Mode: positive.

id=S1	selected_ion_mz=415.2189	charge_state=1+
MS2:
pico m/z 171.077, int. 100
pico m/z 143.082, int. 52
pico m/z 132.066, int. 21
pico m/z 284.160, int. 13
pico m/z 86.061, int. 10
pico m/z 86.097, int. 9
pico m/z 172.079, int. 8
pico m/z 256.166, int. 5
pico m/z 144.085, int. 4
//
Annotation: Ion C18H31N4O7+, likely [M+H]+ of C18H30N4O7; structure open. (p = 1.00). Observed at 3.1 min.
Fragment ions: m/z 86.061 C4H8NO+; m/z 86.097 C5H12N+; m/z 132.066 C5H10NO3+; m/z 143.082 C6H11N2O2+; m/z 171.077 C7H11N2O3+; m/z 256.166 C12H22N3O3+; m/z 284.160 C13H22N3O4+
Ranked candidates for C18H30N4O7 [M+H]+: CC(C)CC(NC(=O)CNC(=O)C1CC(O)CN1)C(=O)N1CC(O)CC1C(=O)O (in silico): 0.07; CC(=O)NC(C)C(=O)NCC(=O)NC(CC(C)C)C(=O)N1CC(O)CC1C(=O)O (in silico): 0.03; other: 0.90

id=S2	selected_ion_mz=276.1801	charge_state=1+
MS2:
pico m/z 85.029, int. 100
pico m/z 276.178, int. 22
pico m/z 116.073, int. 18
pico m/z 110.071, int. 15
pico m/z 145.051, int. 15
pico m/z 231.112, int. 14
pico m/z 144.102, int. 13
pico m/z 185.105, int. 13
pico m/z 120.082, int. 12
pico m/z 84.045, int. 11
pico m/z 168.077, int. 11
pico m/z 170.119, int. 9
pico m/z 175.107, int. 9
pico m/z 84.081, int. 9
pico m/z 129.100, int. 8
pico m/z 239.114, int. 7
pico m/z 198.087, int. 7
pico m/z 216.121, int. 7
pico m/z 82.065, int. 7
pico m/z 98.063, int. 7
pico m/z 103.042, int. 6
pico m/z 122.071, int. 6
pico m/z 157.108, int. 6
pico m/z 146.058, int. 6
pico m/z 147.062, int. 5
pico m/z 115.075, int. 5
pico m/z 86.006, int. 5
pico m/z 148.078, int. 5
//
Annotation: CAR 6:0;O, C13H25NO5, [M+H]+; acylcarnitine by its class-specific fragments. Observed at 3.1 min.
Fragment ions: m/z 82.065 C5H8N+; m/z 84.045 C4H6NO+; m/z 84.081 C5H10N+; m/z 85.029 C4H5O2+; m/z 115.075 C6H11O2+; m/z 120.082 C8H10N+; m/z 144.102 C7H14NO2+; m/z 145.051 C6H9O4+; m/z 276.178 precursor

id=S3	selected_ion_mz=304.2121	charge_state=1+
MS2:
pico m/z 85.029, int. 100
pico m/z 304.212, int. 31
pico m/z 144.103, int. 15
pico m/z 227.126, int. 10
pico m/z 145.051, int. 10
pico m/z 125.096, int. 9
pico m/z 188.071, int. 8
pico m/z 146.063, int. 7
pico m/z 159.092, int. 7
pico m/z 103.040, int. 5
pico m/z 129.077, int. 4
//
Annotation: acylcarnitine; CAR 8:0;O; C15H29NO5; [M+H]+. Observed at 3.9 min.
Fragment ions: m/z 85.029 C4H5O2+; m/z 125.096 C8H13O+; m/z 144.103 C7H14NO2+; m/z 145.051 C6H9O4+; m/z 304.212 precursor

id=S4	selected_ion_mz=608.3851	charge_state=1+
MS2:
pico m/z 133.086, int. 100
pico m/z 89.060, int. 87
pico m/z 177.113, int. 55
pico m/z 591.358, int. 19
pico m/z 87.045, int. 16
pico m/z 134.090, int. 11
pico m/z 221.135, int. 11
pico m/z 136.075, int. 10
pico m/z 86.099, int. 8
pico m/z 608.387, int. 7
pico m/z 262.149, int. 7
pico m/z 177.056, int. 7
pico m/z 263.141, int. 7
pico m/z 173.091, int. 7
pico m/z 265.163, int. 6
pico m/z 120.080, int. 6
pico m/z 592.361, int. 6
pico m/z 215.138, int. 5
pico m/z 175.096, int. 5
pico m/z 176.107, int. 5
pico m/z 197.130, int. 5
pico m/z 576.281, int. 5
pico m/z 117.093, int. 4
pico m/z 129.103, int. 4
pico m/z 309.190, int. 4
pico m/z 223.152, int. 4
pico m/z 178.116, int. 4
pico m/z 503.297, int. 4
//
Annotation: Best structure, with high confidence: HO-PEG13-OH, OCCOCCOCCOCCOCCOCCOCCOCCOCCOCCOCCOCCOCCO (C26H54O14, [M+NH4]+). (p = 0.93). Observed at 3.9 min.
Fragment ions: m/z 87.045 C4H7O2+; m/z 89.060 C4H9O2+ (*CCOCCO); m/z 133.086 C6H13O3+ (*CCOCCOCCO); m/z 175.096 C8H15O4+; m/z 176.107 C11H14NO+; m/z 177.056 C10H9O3+; m/z 177.113 C8H17O4+ (*CCOCCOCCOCCO); m/z 608.387 precursor
Ranked candidates for C26H54O14 [M+NH4]+: HO-PEG13-OH, OCCOCCOCCOCCOCCOCCOCCOCCOCCOCCOCCOCCOCCO: 0.93; other: 0.07

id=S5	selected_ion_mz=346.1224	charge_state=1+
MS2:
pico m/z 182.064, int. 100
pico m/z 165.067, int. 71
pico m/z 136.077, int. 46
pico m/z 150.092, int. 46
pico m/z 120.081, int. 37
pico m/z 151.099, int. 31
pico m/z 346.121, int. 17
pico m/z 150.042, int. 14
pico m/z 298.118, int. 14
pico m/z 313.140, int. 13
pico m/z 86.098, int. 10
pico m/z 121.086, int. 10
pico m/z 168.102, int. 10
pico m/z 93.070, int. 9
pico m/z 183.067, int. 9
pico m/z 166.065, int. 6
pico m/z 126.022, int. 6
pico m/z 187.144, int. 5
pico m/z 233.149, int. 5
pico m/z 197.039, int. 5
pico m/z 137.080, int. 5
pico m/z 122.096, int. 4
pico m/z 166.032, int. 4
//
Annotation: Ion C17H20N3O3S+, likely [M+H]+ of C17H19N3O3S; structure open. (p = 0.99). Observed at 3.7 min.
Fragment ions: m/z 93.070 C7H9+; m/z 120.081 C8H10N+; m/z 126.022 C2H8NO3S+; m/z 136.077 C8H10NO+; m/z 150.092 C9H12NO+; m/z 151.099 C9H13NO+•; m/z 165.067 C8H9N2O2+; m/z 166.032 C8H8NOS+; m/z 168.102 C9H14NO2+; m/z 182.064 C9H12NOS+; m/z 298.118 C16H16N3O3+ loss of CH4S; m/z 346.121 precursor
Ranked candidates for C17H19N3O3S [M+H]+: COc1cc2[nH]c(SCc3ncc(C)c(OC)c3C)nc2cc1O (in silico): 0.08; COc1ccc2c(c1)N=C(SCc1ncc(C)c(OC)c1C)[NH+]2[O-]: 0.06; COc1ccc2nc(SCc3ncc(C)c(OC)c3C)[nH]c2c1O (in silico): 0.03; other: 0.83

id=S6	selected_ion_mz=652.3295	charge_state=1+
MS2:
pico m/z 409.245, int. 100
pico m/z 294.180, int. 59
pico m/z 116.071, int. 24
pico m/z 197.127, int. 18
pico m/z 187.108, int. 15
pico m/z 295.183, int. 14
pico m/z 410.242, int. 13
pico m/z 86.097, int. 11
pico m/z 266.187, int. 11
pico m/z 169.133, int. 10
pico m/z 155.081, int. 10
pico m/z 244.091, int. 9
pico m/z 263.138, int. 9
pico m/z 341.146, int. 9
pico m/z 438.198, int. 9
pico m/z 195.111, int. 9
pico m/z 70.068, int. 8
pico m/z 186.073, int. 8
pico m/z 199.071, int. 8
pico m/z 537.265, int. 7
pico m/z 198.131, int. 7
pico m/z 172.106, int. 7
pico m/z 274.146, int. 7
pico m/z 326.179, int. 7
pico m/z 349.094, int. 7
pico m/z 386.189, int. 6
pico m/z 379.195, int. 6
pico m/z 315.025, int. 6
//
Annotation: Ion C29H46N7O10+, likely [M+H]+ of C29H45N7O10; structure open. Class: Polypeptides. (p = 0.92). Observed at 3.4 min.
Fragment ions: m/z 86.097 C5H12N+; m/z 116.071 C5H10NO2+; m/z 155.081 C7H11N2O2+; m/z 187.108 C8H15N2O3+; m/z 197.127 C8H15N5O+•; m/z 266.187 C14H24N3O2+; m/z 294.180 C13H22N6O2+•; m/z 326.179 C9H24N7O6+; m/z 379.195 C13H27N6O7+; m/z 386.189 C12H28N5O9+; m/z 410.242 C19H32N5O5+

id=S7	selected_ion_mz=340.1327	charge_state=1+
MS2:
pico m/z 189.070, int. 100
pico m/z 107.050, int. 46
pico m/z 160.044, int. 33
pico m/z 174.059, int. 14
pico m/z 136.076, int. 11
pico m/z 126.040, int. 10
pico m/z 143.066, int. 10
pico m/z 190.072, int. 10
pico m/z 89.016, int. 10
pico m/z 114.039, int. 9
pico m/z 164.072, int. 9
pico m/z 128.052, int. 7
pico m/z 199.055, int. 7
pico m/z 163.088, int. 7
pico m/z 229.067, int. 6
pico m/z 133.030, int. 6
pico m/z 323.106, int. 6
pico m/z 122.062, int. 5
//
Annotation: The ion is C15H22N3O4S+. This ion alone may not settle the call. (p = 0.94). Observed at 1.4 min.
Fragment ions: m/z 89.016 C2H5N2S+; m/z 107.050 C7H7O+; m/z 136.076 C8H10NO+; m/z 174.059 C7H12NO2S+; m/z 189.070 C7H13N2O2S+; m/z 323.106 C15H19N2O4S+ loss of NH3

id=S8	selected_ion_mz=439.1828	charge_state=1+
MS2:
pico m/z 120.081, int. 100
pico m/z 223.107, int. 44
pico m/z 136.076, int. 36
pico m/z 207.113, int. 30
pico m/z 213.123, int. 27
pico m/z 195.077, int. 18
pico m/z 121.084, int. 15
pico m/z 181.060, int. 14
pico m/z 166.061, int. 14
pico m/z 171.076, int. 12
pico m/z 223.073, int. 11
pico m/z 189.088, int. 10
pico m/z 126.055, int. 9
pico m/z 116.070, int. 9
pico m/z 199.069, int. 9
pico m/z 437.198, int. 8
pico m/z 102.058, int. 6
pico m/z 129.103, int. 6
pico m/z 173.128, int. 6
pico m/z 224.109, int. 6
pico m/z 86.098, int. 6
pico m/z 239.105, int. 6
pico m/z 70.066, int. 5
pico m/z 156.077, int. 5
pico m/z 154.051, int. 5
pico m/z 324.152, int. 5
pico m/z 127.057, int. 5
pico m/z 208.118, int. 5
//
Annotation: Ion C19H27N4O8+, likely [M+H]+ of C19H26N4O8; structure open. (p = 0.93). Observed at 3.1 min.
Fragment ions: m/z 86.098 C5H12N+; m/z 120.081 C8H10N+; m/z 126.055 C6H8NO2+; m/z 129.103 C6H13N2O+; m/z 136.076 C8H10NO+; m/z 154.051 C7H8NO3+; m/z 156.077 C6H10N3O2+; m/z 171.076 C7H11N2O3+; m/z 173.128 C8H17N2O2+; m/z 189.088 C7H13N2O4+; m/z 195.077 C9H11N2O3+; m/z 207.113 C11H15N2O2+; m/z 213.123 C10H17N2O3+; m/z 223.073 C10H11N2O4+
Ranked candidates for C19H26N4O8 [M+H]+: NC(CCC(=O)O)C(=O)NC(CO)C(=O)NC(Cc1ccccc1)C(=O)NCC(=O)O (in silico): 0.22; other: 0.78

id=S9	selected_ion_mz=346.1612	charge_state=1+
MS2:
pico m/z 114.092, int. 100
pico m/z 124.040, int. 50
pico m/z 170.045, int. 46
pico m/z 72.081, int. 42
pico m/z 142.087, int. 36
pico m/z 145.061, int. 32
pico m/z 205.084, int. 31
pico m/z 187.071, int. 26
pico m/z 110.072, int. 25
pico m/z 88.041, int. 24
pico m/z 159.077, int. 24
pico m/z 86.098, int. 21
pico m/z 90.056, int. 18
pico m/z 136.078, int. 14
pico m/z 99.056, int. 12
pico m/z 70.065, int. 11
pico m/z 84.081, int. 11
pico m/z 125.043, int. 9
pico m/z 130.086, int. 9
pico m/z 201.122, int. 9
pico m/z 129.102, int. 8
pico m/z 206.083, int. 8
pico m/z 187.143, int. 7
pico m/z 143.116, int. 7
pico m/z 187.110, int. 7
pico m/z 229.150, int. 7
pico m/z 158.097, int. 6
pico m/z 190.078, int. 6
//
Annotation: Ion C14H24N3O7+, likely [M+H]+ of C14H23N3O7; structure open. (p = 0.97). Observed at 3.2 min.
Fragment ions: m/z 70.065 C4H8N+; m/z 72.081 C4H10N+; m/z 84.081 C5H10N+; m/z 90.056 C3H8NO2+; m/z 99.056 C4H7N2O+; m/z 110.072 C5H8N3+; m/z 114.092 C6H12NO+; m/z 124.040 C6H6NO2+; m/z 129.102 C6H13N2O+; m/z 130.086 C6H12NO2+; m/z 142.087 C7H12NO2+; m/z 145.061 C5H9N2O3+; m/z 158.097 C11H12N+; m/z 159.077 C6H11N2O3+; m/z 170.045 C7H8NO4+; m/z 187.071 C7H11N2O4+
Ranked candidates for C14H23N3O7 [M+H]+: CC(=O)NC(C(=O)NC(CC(=O)O)C(=O)NC(C)C(=O)O)C(C)C (in silico): 0.22; CC(=O)NC(C(=O)NC(C)C(=O)NC(CC(=O)O)C(=O)O)C(C)C: 0.03; other: 0.75

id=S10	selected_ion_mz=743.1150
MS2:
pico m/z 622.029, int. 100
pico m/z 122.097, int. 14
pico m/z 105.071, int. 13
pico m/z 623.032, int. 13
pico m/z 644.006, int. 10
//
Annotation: Unassigned. Observed at 1.5 min.

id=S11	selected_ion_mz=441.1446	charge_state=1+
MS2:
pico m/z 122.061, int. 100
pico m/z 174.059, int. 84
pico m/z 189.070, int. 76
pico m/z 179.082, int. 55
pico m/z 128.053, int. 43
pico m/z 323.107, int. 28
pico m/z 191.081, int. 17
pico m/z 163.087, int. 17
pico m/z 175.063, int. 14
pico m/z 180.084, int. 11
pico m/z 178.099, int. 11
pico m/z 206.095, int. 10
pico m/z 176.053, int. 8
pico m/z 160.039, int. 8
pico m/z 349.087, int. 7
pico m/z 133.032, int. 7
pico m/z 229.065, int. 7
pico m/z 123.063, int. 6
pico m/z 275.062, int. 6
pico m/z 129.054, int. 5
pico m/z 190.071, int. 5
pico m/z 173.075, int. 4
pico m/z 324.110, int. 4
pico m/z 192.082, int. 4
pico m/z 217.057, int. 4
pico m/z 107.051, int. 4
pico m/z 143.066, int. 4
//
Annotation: Ion C18H25N4O7S+, likely [M+H]+ of C18H24N4O7S; structure open. (p = 0.91). Observed at 1.9 min.
Fragment ions: m/z 122.061 C7H8NO+; m/z 128.053 C6H10NS+; m/z 133.032 C5H9O2S+; m/z 163.087 C9H11N2O+; m/z 173.075 C7H13N2OS+; m/z 174.059 C7H12NO2S+; m/z 176.053 C10H10NS+; m/z 178.099 C11H14O2+•; m/z 179.082 C9H11N2O2+; m/z 191.081 C10H11N2O2+; m/z 206.095 C7H16N3O2S+; m/z 217.057 C6H9N4O5+; m/z 275.062 C8H11N4O7+; m/z 323.107 C15H19N2O4S+; m/z 349.087 C16H17N2O5S+ loss of C2H8N2O2

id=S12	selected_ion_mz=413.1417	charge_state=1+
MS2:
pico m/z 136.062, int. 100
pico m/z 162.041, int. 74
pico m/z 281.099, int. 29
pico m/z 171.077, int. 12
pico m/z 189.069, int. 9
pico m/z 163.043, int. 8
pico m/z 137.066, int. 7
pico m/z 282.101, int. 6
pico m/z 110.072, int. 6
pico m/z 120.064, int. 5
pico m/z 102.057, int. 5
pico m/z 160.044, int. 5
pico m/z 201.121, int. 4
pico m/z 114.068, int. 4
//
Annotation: Formula C15H20N6O8, ion [M+H]+. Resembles N6-Threonylcarbamoyladenosine (c1nc(NC(=O)NC(C(=O)O)C(C)O)c2ncn(C3OC(CO)C(O)C3O)c2n1) but not peak for peak; possibly an isomer. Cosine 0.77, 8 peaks. Observed at 3.2 min.
Fragment ions: m/z 136.062 C5H6N5+; m/z 162.041 C6H4N5O+; m/z 281.099 C9H17N2O8+

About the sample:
Source: Acinonyx jubatus
Acquired on: maXis
This injection: method: C18 positive ESI maXis; material: feces; health: healthy; treatment: original diet (Special Beef)
Title: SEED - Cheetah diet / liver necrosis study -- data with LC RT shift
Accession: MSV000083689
